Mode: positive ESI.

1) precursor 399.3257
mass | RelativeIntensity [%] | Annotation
109.101 | 16.0 | C8H13+
199.149 | 21.2 | C15H19+
213.164 | 23.9 | C16H21+
227.180 | 20.4 | C17H23+
251.180 | 31.0 | 
253.195 | 48.1 | C19H25+
255.211 | 32.7 | C19H27+
271.207 | 17.5 | C19H27O+
281.227 | 21.5 | C21H29+
307.242 | 15.8 | 
363.305 | 100.0 | C27H39+ (loss of 2 H2O)
364.309 | 28.8 | 
381.316 | 71.1 | C27H41O+ (loss of H2O)
382.320 | 19.6 | 
-> The ion is C27H43O2+. Likely class: Steroids and steroid derivatives. (p = 0.99). It comes off at 1012 s.

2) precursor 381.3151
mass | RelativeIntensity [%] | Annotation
109.101 | 93.6 | C8H13+
199.149 | 23.7 | C15H19+
211.148 | 17.1 | C16H19+
213.165 | 20.0 | C16H21+
227.180 | 14.2 | C17H23+
251.180 | 37.5 | C19H23+
253.196 | 83.3 | C19H25+
254.199 | 19.3 | 
255.211 | 42.9 | C19H27+
271.206 | 19.5 | C19H27O+
281.227 | 22.7 | C21H29+
363.306 | 100.0 | C27H39+ (loss of H2O)
364.309 | 30.1 | 
381.316 | 32.4 | C27H41O+ (precursor)
-> The ion is C27H41O+. (p = 0.99) May be an in-source fragment of scan 1. It comes off at 1015 s.

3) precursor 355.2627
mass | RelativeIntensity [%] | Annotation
107.086 | 25.3 | C8H11+
119.086 | 21.3 | C9H11+
133.102 | 17.0 | C10H13+
145.102 | 19.6 | C11H13+
147.117 | 20.2 | C11H15+
159.117 | 19.6 | C12H15+
185.133 | 18.0 | C14H17+
199.149 | 28.1 | C15H19+
211.149 | 25.2 | C16H19+
213.164 | 36.6 | C16H21+
227.180 | 18.9 | C17H23+
247.170 | 19.3 | C16H23O2+
261.186 | 19.7 | C17H25O2+ (loss of C7H10)
355.264 | 100.0 | C24H35O2+ (precursor)
-> The ion is C24H35O2+. Likely class: Steroids and steroid derivatives. (p = 1.00). It comes off at 1023 s.

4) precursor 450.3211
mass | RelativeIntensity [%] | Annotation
76.039 | 30.0 | C2H6NO2+
158.081 | 21.5 | C7H12NO3+
201.164 | 23.2 | C15H21+
211.149 | 29.3 | C16H19+
215.180 | 44.5 | C16H23+
225.164 | 17.6 | C17H21+
229.159 | 29.9 | C16H21O+
229.195 | 18.6 | C17H25+
321.258 | 75.1 | C24H33+
322.262 | 20.8 | 
339.269 | 100.0 | C24H35O+
340.272 | 27.9 | 
414.301 | 92.0 | C26H40NO3+ (loss of 2 H2O)
415.304 | 28.8 | 
-> The ion is C26H44NO5+. Likely class: Steroids and steroid derivatives. May be an in-source fragment. (p = 1.00). It comes off at 1068 s.

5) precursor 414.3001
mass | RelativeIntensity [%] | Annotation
76.039 | 43.2 | C2H6NO2+
107.086 | 24.0 | C8H11+
201.164 | 37.5 | C15H21+
211.149 | 47.8 | C16H19+
213.164 | 27.3 | C16H21+
215.180 | 63.3 | C16H23+
225.164 | 33.3 | C17H21+
227.180 | 23.1 | C17H23+
229.160 | 37.4 | C16H21O+
243.175 | 24.9 | C17H23O+
321.259 | 88.6 | C24H33+ (loss of C2H7NO3)
339.269 | 100.0 | C24H35O+ (loss of C2H5NO2)
340.272 | 26.9 | 
414.301 | 48.2 | C26H40NO3+ (precursor)
-> The ion is C26H40NO3+. Likely class: Steroids and steroid derivatives. May be an in-source fragment. (p = 1.00) Co-elutes with scan 4, which gives this ion as a fragment: possibly formed in the source. It comes off at 1069 s.

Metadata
MS platform: maXis
Preparation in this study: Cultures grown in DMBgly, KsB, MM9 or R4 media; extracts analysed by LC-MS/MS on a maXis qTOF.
Run type: medium control
Medium: KsB
Data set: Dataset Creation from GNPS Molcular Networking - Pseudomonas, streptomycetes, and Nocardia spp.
Keywords: paired omics, Pseudomonas, Nocardia, Streptomycetes
Accession: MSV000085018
